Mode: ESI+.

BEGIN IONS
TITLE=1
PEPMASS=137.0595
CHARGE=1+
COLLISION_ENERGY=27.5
65.0393 8 C5H5+ (C3H4O2 lost)
67.0550 6 C5H7+ (C3H2O2 lost)
79.0548 4
81.0704 9 C6H9+ (C2O2 lost)
91.0546 100 C7H7+ (CH2O2 lost)
92.0580 5
93.0703 2
94.0417 7
95.0859 7
109.0650 5 C7H9O+ (CO lost)
109.1016 2
119.0492 30 C8H7O+ (H2O lost)
122.0362 8
122.0726 3
137.0596 33 C8H9O2+ (precursor)
END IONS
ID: The ion is C8H9O2+. (p = 1.00).
Ranked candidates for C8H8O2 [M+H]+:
  3-ethylcyclohexa-3,5-diene-1,2-dione, CCC1=CC=CC(=O)C1=O (0.10)
  4-ethylcyclohexa-3,5-diene-1,2-dione, CCC1=CC(=O)C(=O)C=C1 (0.06)
  CC(O)=C1C=CC=CC1=O (0.04)
  2-hydroxy-3-methylcyclohepta-2,4,6-trien-1-one, Cc1ccccc(=O)c1O (0.04)
  other (0.76)

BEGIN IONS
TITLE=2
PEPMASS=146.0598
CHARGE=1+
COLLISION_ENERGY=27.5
65.0393 2
70.9471 2
91.0546 48 C7H7+ (C2HNO lost)
117.0575 7
118.0652 100 C8H8N+ (CO lost)
119.0493 8 C8H7O+ (HCN lost)
119.0683 5
123.9643 2
128.0495 21 C9H6N+ (H2O lost)
146.0599 63 C9H8NO+ (precursor)
END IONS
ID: The ion is C9H8NO+. (p = 1.00).

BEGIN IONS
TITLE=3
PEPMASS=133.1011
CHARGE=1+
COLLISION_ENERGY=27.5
53.0394 1
55.0551 3 C4H7+ (C6H6 lost)
79.0549 7 C6H7+ (C4H6 lost)
91.0547 22 C7H7+ (C3H6 lost)
93.0703 7 C7H9+ (C3H4 lost)
95.0496 2
103.0546 4 C8H7+ (C2H6 lost)
105.0702 58 C8H9+ (C2H4 lost)
106.0736 3
107.0858 2
115.0544 8
116.0622 1
117.0701 9 C9H9+ (CH4 lost)
118.0779 11 C9H10+•
131.0856 7
133.1011 100 C10H13+ (precursor)
END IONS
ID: The ion is C10H13+. Class: Benzene and substituted derivatives. (p = 1.00).

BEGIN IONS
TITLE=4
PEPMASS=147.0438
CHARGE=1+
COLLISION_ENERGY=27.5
65.0393 11 C5H5+ (C4H2O2 lost)
91.0546 100 C7H7+ (C2O2 lost)
92.0580 3
105.0702 5
119.0492 84 C8H7O+ (CO lost)
119.0855 5
120.0525 4
147.0438 31 C9H7O2+ (precursor)
END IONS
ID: The ion is C9H7O2+. (p = 1.00).

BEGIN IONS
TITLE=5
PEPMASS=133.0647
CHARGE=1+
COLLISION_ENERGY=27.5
53.0394 3
55.0187 7 C3H3O+ (C6H6 lost)
79.0548 20 C6H7+ (C3H2O lost)
91.0547 19 C7H7+ (C2H2O lost)
95.0496 6 C6H7O+ (C3H2 lost)
103.0546 14 C8H7+ (CH2O lost)
105.0702 100 C8H9+ (CO lost)
106.0734 5
115.0545 6 C9H7+ (H2O lost)
117.0702 2
118.0416 5
131.0858 4
133.0648 46 C9H9O+ (precursor)
END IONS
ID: C9H9O+; most likely C9H8O as [M+H]+. No structure assigned. (p = 0.73).
Ranked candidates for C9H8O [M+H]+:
  6-methyl-1-benzofuran, Cc1ccc2ccoc2c1 (0.04)
  4-Methylbenzofuran, Cc1cccc2occc12 (0.03)
  5-methyl-1-benzofuran, Cc1ccc2occc2c1 (0.03)
  other (0.90)

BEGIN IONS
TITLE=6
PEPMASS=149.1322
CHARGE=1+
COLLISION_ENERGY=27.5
53.0394 17 C4H5+ (C7H12 lost)
65.0393 86 C5H5+ (C6H12 lost)
79.0548 28 C6H7+ (C5H10 lost)
81.0704 10 C6H9+ (C5H8 lost)
91.0546 78 C7H7+ (C4H10 lost)
93.0339 15
93.0703 71 C7H9+ (C4H8 lost)
95.0496 27
103.0544 19
105.0701 48 C8H9+ (C3H8 lost)
107.0857 55 C8H11+ (C3H6 lost)
111.0444 17
119.0854 15 C9H11+ (C2H6 lost)
121.0284 71
121.0396 18
121.0648 80
121.1013 100 C9H13+ (C2H4 lost)
149.1323 18 C11H17+ (precursor)
END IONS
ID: The ion is C11H17+. (p = 1.00).

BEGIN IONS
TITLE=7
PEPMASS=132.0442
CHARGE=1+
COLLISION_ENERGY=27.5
53.0394 6
77.0390 2
79.0548 5
91.0547 2
95.0495 12
96.0447 2
103.0545 3
104.0497 77 C7H6N+ (CO lost)
105.0339 2
105.0451 2
105.0701 25
132.0442 100 C8H6NO+ (precursor)
END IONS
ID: The ion is C8H6NO+. (p = 1.00).

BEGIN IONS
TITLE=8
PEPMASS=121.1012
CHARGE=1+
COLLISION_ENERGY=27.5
53.0394 18 C4H5+ (C5H8 lost)
54.0347 4
55.0550 9 C4H7+ (C5H6 lost)
65.0393 9 C5H5+ (C4H8 lost)
67.0550 4 C5H7+ (C4H6 lost)
79.0548 74 C6H7+ (C3H6 lost)
81.0453 10
81.0705 4 C6H9+ (C3H4 lost)
82.0531 8
91.0547 49 C7H7+ (C2H6 lost)
93.0703 87 C7H9+ (C2H4 lost)
95.0496 31
103.0546 24
105.0453 8
105.0702 100 C8H9+ (CH4 lost)
106.0789 8
119.0857 16
121.1013 51 C9H13+ (precursor)
END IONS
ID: The ion is C9H13+. (p = 0.96).

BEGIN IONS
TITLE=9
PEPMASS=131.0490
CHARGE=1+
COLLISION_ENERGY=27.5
51.0237 1 C4H3+ (C5H4O lost)
53.0394 5
55.0185 1
72.0815 1
77.0389 2 C6H5+ (C3H2O lost)
81.0340 1
85.0846 1
91.0546 1
95.0495 11
102.0467 3 C8H6+•
103.0545 19 C8H7+ (CO lost)
104.0576 1
105.0451 2
113.0719 1
113.0793 1
117.0576 1
131.0491 100 C9H7O+ (precursor)
END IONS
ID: The ion is C9H7O+. (p = 1.00).

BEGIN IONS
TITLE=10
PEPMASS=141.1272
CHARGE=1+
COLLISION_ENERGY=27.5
55.0551 9 C4H7+ (C5H10O lost)
57.0706 5 C4H9+ (C5H8O lost)
59.0499 5 C3H7O+ (C6H10 lost)
59.0610 2
67.0550 13 C5H7+ (C4H10O lost)
69.0705 4
71.0497 6 C4H7O+ (C5H10 lost)
79.0549 11 C6H7+ (C3H10O lost)
80.0501 7
81.0705 100 C6H9+ (C3H8O lost)
82.0737 4
83.0860 3
85.0655 3
95.0496 3
95.0859 8 C7H11+ (C2H6O lost)
99.0807 3
113.0237 4
123.1169 14 C9H15+ (H2O lost)
END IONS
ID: C9H17O+; most likely C9H16O as [M+H]+. No structure assigned. (p = 0.93).
Ranked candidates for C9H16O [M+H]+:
  8-Nonen-2-one, C=CCCCCCC(C)=O (0.25)
  5-methyloct-7-en-2-one, C=CCC(C)CCC(C)=O (0.03)
  other (0.72)

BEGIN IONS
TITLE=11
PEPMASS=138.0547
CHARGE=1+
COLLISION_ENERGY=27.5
55.0550 2 C4H7+ (C3HNO2 lost)
65.0393 2 C5H5+ (C2H3NO2 lost)
67.0549 3 C5H7+ (C2HNO2 lost)
69.0341 2 C4H5O+ (C3H3NO lost)
78.0345 3 C5H4N+ (C2H4O2 lost)
79.0421 2
83.0610 2
93.0704 3
95.0498 3 C6H7O+ (HNCO lost)
96.0447 26 C5H6NO+ (C2H2O lost)
97.0763 2
98.9844 2
108.0447 5 C6H6NO+ (CH2O lost)
110.0602 3 C6H8NO+ (CO lost)
111.0443 4 C6H7O2+ (HCN lost)
111.0556 3
124.0393 5 C6H6NO2+ (CH2 lost)
138.0548 100 C7H8NO2+ (precursor)
END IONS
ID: The ion is C7H8NO2+. (p = 1.00).

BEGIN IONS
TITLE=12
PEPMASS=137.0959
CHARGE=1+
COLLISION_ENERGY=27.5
53.0395 5 C4H5+ (C5H8O lost)
66.0471 6
67.0549 39 C5H7+ (C4H6O lost)
79.0548 13 C6H7+ (C3H6O lost)
81.0704 27 C6H9+ (C3H4O lost)
91.0546 28 C7H7+ (C2H6O lost)
93.0703 10 C7H9+ (C2H4O lost)
94.0417 38 C6H6O+•
95.0498 8 C6H7O+ (C3H6 lost)
95.0859 24 C7H11+ (C2H2O lost)
107.0493 25 C7H7O+ (C2H6 lost)
109.0649 5 C7H9O+ (C2H4 lost)
109.1014 36 C8H13+ (CO lost)
119.0857 16 C9H11+ (H2O lost)
121.0649 8 C8H9O+ (CH4 lost)
122.0363 46
122.0727 100 C8H10O+•
137.0959 87 C9H13O+ (precursor)
END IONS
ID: C9H13O+; most likely C9H12O as [M+H]+. No structure assigned. (p = 0.97).
Ranked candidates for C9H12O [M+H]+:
  Mesitol, Cc1cc(C)c(O)c(C)c1 (0.40)
  2,4,4-trimethylcyclohexa-2,5-dien-1-one, CC1=CC(C)(C)C=CC1=O (0.20)
  2,3,6-Trimethylphenol, Cc1ccc(C)c(O)c1C (0.06)
  3,4,5-trimethylphenol, Cc1cc(O)cc(C)c1C (0.05)
  2,3,5-trimethylphenol, Cc1cc(C)c(C)c(O)c1 (0.04)
  other (0.25)

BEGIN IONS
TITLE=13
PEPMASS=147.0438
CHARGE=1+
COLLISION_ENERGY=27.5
65.0393 11 C5H5+ (C4H2O2 lost)
91.0546 100 C7H7+ (C2O2 lost)
92.0580 4
105.0703 2
119.0492 85 C8H7O+ (CO lost)
119.0855 3
120.0525 5
147.0439 32 C9H7O2+ (precursor)
END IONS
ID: The ion is C9H7O2+. (p = 1.00).

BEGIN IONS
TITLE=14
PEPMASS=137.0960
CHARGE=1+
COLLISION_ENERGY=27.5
55.0551 11 C4H7+ (C5H6O lost)
67.0550 80 C5H7+ (C4H6O lost)
69.0707 10 C5H9+ (C4H4O lost)
69.9073 9
79.0549 21 C6H7+ (C3H6O lost)
81.0705 77 C6H9+ (C3H4O lost)
91.0547 44 C7H7+ (C2H6O lost)
93.0703 17 C7H9+ (C2H4O lost)
94.0417 40 C6H6O+•
95.0496 18 C6H7O+ (C3H6 lost)
95.0859 89 C7H11+ (C2H2O lost)
107.0495 24 C7H7O+ (C2H6 lost)
109.0651 12 C7H9O+ (C2H4 lost)
109.1014 53 C8H13+ (CO lost)
119.0856 27 C9H11+ (H2O lost)
122.0363 48
122.0727 99 C8H10O+•
137.0960 100 C9H13O+ (precursor)
END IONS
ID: The ion is C9H13O+. (p = 1.00).
Ranked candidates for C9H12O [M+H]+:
  4-Ethyl-2-methylphenol, CCc1ccc(O)c(C)c1 (0.05)
  2-Ethyl-6-methylphenol, CCc1cccc(C)c1O (0.04)
  Cc1ccc(C(C)O)cc1 (0.04)
  2-Ethyl-4-methylphenol, CCc1cc(C)ccc1O (0.03)
  other (0.84)

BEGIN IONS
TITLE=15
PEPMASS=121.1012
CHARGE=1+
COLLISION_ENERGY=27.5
53.0394 9 C4H5+ (C5H8 lost)
54.0346 2
55.0552 3
65.0394 5 C5H5+ (C4H8 lost)
79.0548 44 C6H7+ (C3H6 lost)
81.0453 7
82.0532 5
91.0547 26 C7H7+ (C2H6 lost)
93.0703 33 C7H9+ (C2H4 lost)
95.0495 17
103.0545 20
105.0453 5
105.0701 100 C8H9+ (CH4 lost)
106.0727 3
106.0792 7
107.0493 2
119.0856 15
121.1013 49 C9H13+ (precursor)
END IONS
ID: The ion is C9H13+. Class: Benzene and substituted derivatives. (p = 1.00).

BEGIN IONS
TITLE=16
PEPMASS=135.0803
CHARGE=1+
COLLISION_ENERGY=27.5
53.0394 5 C4H5+ (C5H6O lost)
55.0187 13 C3H3O+ (C6H8 lost)
65.0393 9 C5H5+ (C4H6O lost)
67.0549 9 C5H7+ (C4H4O lost)
69.0342 12 C4H5O+ (C5H6 lost)
79.0548 53 C6H7+ (C3H4O lost)
89.0389 7 C7H5+ (C2H6O lost)
91.0547 100 C7H7+ (C2H4O lost)
93.0703 20 C7H9+ (C2H2O lost)
95.0496 14 C6H7O+ (C3H4 lost)
105.0702 30 C8H9+ (CH2O lost)
107.0494 12 C7H7O+ (C2H4 lost)
107.0858 54 C8H11+ (CO lost)
109.0651 18 C7H9O+ (C2H2 lost)
115.0544 29
117.0701 18 C9H9+ (H2O lost)
119.0609 5
135.0804 39 C9H11O+ (precursor)
END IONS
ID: The ion is C9H11O+. (p = 1.00).

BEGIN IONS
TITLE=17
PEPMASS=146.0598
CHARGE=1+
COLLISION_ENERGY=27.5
65.0393 3
91.0546 53 C7H7+ (C2HNO lost)
117.0574 5
118.0652 100 C8H8N+ (CO lost)
119.0492 22 C8H7O+ (HCN lost)
119.0683 5
119.0854 3
146.0598 10 C9H8NO+ (precursor)
END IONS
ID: The ion is C9H8NO+. (p = 1.00).

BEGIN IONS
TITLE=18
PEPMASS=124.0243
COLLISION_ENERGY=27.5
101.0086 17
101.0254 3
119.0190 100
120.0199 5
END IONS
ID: Unassigned.

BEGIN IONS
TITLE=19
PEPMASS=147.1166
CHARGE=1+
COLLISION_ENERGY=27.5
55.0550 7 C4H7+ (C7H8 lost)
65.0393 8 C5H5+ (C6H10 lost)
69.0705 4
69.9617 4
79.0548 6 C6H7+ (C5H8 lost)
91.0547 100 C7H7+ (C4H8 lost)
92.0580 5
93.0704 4
103.0545 3
105.0702 57 C8H9+ (C3H6 lost)
107.0857 3
117.0699 8 C9H9+ (C2H6 lost)
119.0493 58
119.0857 66 C9H11+ (C2H4 lost)
120.0527 4
120.0890 4
145.1012 4
147.1167 29 C11H15+ (precursor)
END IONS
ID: The ion is C11H15+. (p = 1.00).

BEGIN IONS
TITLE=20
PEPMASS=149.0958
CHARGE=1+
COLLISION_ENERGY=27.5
53.0393 7 C4H5+ (C6H8O lost)
65.0393 26 C5H5+ (C5H8O lost)
79.0548 27 C6H7+ (C4H6O lost)
81.0704 5 C6H9+ (C4H4O lost)
91.0547 42 C7H7+ (C3H6O lost)
93.0340 6 C6H5O+ (C4H8 lost)
93.0703 51 C7H9+ (C3H4O lost)
95.0495 11 C6H7O+ (C4H6 lost)
103.0546 10 C8H7+ (C2H6O lost)
105.0701 36 C8H9+ (C2H4O lost)
106.0786 5
111.0441 6
119.0855 7 C9H11+ (CH2O lost)
121.0284 30
121.0394 7
121.0649 21 C8H9O+ (C2H4 lost)
121.1013 26 C9H13+ (CO lost)
149.0959 100 C10H13O+ (precursor)
END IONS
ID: The ion is C10H13O+. (p = 1.00).

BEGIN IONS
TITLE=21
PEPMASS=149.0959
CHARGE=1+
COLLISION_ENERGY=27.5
53.0394 11 C4H5+ (C6H8O lost)
65.0393 47 C5H5+ (C5H8O lost)
79.0548 34 C6H7+ (C4H6O lost)
81.0703 6 C6H9+ (C4H4O lost)
91.0546 55 C7H7+ (C3H6O lost)
93.0339 9 C6H5O+ (C4H8 lost)
93.0703 70 C7H9+ (C3H4O lost)
95.0495 18 C6H7O+ (C4H6 lost)
103.0545 14 C8H7+ (C2H6O lost)
105.0702 36 C8H9+ (C2H4O lost)
107.0856 10 C8H11+ (C2H2O lost)
111.0442 8
119.0859 6 C9H11+ (CH2O lost)
121.0284 54
121.0396 11
121.0648 37 C8H9O+ (C2H4 lost)
121.1013 27 C9H13+ (CO lost)
149.0959 100 C10H13O+ (precursor)
END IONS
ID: The ion is C10H13O+. (p = 1.00).

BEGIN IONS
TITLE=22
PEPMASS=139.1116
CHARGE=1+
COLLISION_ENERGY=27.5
55.0550 19 C4H7+ (C5H8O lost)
56.0502 17
69.0342 100 C4H5O+ (C5H10 lost)
79.0548 17 C6H7+ (C3H8O lost)
83.0497 20 C5H7O+ (C4H8 lost)
93.0704 34 C7H9+ (C2H6O lost)
95.0497 14 C6H7O+ (C3H8 lost)
95.0859 20 C7H11+ (C2H4O lost)
97.0651 25 C6H9O+ (C3H6 lost)
98.0717 22
98.9756 16
98.9845 16
111.0442 27
116.9862 19
121.1012 17 C9H13+ (H2O lost)
123.0553 25
134.9964 14
139.1115 43 C9H15O+ (precursor)
END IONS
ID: The ion is C9H15O+. (p = 1.00).
Ranked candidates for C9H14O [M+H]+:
  Isophorone, CC1=CC(=O)CC(C)(C)C1 (0.26)
  CC(C)C1C=CC(=O)CC1 (0.10)
  2-pentylfuran, CCCCCc1ccco1 (0.05)
  other (0.59)

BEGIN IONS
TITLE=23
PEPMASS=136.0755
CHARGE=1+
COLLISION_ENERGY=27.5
58.0295 62 C2H4NO+ (C6H6 lost)
67.0549 18 C5H7+ (C3H3NO lost)
68.0502 9 C4H6N+ (C4H4O lost)
79.0548 16 C6H7+ (C2H3NO lost)
81.0704 25 C6H9+ (C2HNO lost)
91.0547 65 C7H7+ (CH3NO lost)
93.0703 9 C7H9+ (HNCO lost)
94.0416 20 C6H6O+•
95.0496 10 C6H7O+ (C2H3N lost)
95.0859 29
109.0109 8
109.0762 10
109.1015 10
118.0653 41 C8H8N+ (H2O lost)
119.0731 100 C8H9N+•
122.0363 30
122.0727 16
136.0755 53 C8H10NO+ (precursor)
END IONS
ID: The ion is C8H10NO+. (p = 0.98).

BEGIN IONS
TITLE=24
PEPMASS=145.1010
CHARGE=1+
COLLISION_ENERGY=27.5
71.0498 7
79.0548 4 C6H7+ (C5H6 lost)
85.0290 5
89.0390 26 C7H5+ (C4H8 lost)
91.0546 19 C7H7+ (C4H6 lost)
99.0444 16
103.0546 4 C8H7+ (C3H6 lost)
105.0701 78 C8H9+ (C3H4 lost)
115.0542 10 C9H7+ (C2H6 lost)
117.0337 9
117.0700 28 C9H9+ (C2H4 lost)
118.0652 4
121.9662 5
128.0621 7
129.0699 12 C10H9+ (CH4 lost)
130.0777 47 C10H10+•
143.0853 11
145.1010 100 C11H13+ (precursor)
END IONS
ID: The ion is C11H13+. (p = 1.00).

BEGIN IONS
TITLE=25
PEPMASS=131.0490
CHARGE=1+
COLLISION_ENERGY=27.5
53.0394 4
91.0546 9
95.0495 7
103.0545 100 C8H7+ (CO lost)
104.0577 5
116.0622 2
131.0490 15 C9H7O+ (precursor)
END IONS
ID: The ion is C9H7O+. (p = 1.00).
Ranked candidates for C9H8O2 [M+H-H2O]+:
  Cinnamic acid, O=C(O)C=Cc1ccccc1 (0.30)
  other (0.70)

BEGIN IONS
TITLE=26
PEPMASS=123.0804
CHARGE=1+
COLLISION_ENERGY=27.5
53.0394 4 C4H5+ (C4H6O lost)
55.0550 15 C4H7+ (C4H4O lost)
57.0706 3
65.0392 2
67.0549 51 C5H7+ (C3H4O lost)
69.9954 2
79.0548 20 C6H7+ (C2H4O lost)
80.0502 4
81.0341 5 C5H5O+ (C3H6 lost)
81.0704 100 C6H9+ (C2H2O lost)
82.0739 3
91.0546 4
93.0703 10 C7H9+ (CH2O lost)
95.0496 29 C6H7O+ (C2H4 lost)
95.0859 36 C7H11+ (CO lost)
96.0449 2
108.0568 3
123.0805 45 C8H11O+ (precursor)
END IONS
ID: C8H11O+; most likely C8H10O as [M+H]+. No structure assigned. Class: Phenols. (p = 0.96).
Ranked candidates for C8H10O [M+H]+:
  3,4-Xylenol, Cc1ccc(O)cc1C (0.06)
  2-Methylbenzyl alcohol, Cc1ccccc1CO (0.04)
  2,4-dimethylphenol, Cc1ccc(O)c(C)c1 (0.04)
  4-Ethylphenol, CCc1ccc(O)cc1 (0.04)
  2,6-Xylenol, Cc1cccc(C)c1O (0.04)
  other (0.78)

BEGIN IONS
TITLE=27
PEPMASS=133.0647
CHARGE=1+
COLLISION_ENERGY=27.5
53.0394 2
79.0548 14 C6H7+ (C3H2O lost)
91.0546 13 C7H7+ (C2H2O lost)
95.0495 5 C6H7O+ (C3H2 lost)
103.0545 8 C8H7+ (CH2O lost)
105.0701 100 C8H9+ (CO lost)
106.0734 6
115.0543 4 C9H7+ (H2O lost)
117.0701 3
118.0415 3
118.0780 4
131.0855 5
133.0647 28 C9H9O+ (precursor)
END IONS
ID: C9H9O+; most likely C9H8O as [M+H]+. No structure assigned. (p = 0.73).
Ranked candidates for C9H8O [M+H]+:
  6-methyl-1-benzofuran, Cc1ccc2ccoc2c1 (0.04)
  4-Methylbenzofuran, Cc1cccc2occc12 (0.03)
  5-methyl-1-benzofuran, Cc1ccc2occc2c1 (0.03)
  other (0.90)

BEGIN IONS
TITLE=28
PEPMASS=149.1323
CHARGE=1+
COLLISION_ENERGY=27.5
53.0395 13 C4H5+ (C7H12 lost)
65.0394 53 C5H5+ (C6H12 lost)
69.0706 25 C5H9+ (C6H8 lost)
79.0549 33 C6H7+ (C5H10 lost)
81.0704 12 C6H9+ (C5H8 lost)
91.0547 72 C7H7+ (C4H10 lost)
93.0339 12
93.0704 84 C7H9+ (C4H8 lost)
95.0495 20
103.0544 16
105.0702 46 C8H9+ (C3H8 lost)
107.0859 100 C8H11+ (C3H6 lost)
109.0649 11
121.0285 58
121.0396 12
121.0650 50
121.1013 68 C9H13+ (C2H4 lost)
149.1325 24 C11H17+ (precursor)
END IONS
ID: The ion is C11H17+. (p = 1.00).

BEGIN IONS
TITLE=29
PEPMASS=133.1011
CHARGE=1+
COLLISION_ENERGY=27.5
55.0550 4 C4H7+ (C6H6 lost)
70.1023 3
79.0548 12 C6H7+ (C4H6 lost)
91.0547 29 C7H7+ (C3H6 lost)
93.0704 7 C7H9+ (C3H4 lost)
95.0496 3
103.0545 6 C8H7+ (C2H6 lost)
105.0702 87 C8H9+ (C2H4 lost)
106.0733 4
115.0544 10
117.0700 8 C9H9+ (CH4 lost)
118.0780 10 C9H10+•
131.0855 12
133.1011 100 C10H13+ (precursor)
END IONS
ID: The ion is C10H13+. (p = 1.00).

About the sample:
Study organism: Catalpa ovata
MS platform: Q Exactive
Title: Reference metabolome of Catalpa ovata, several tissues, redundant spectra removed
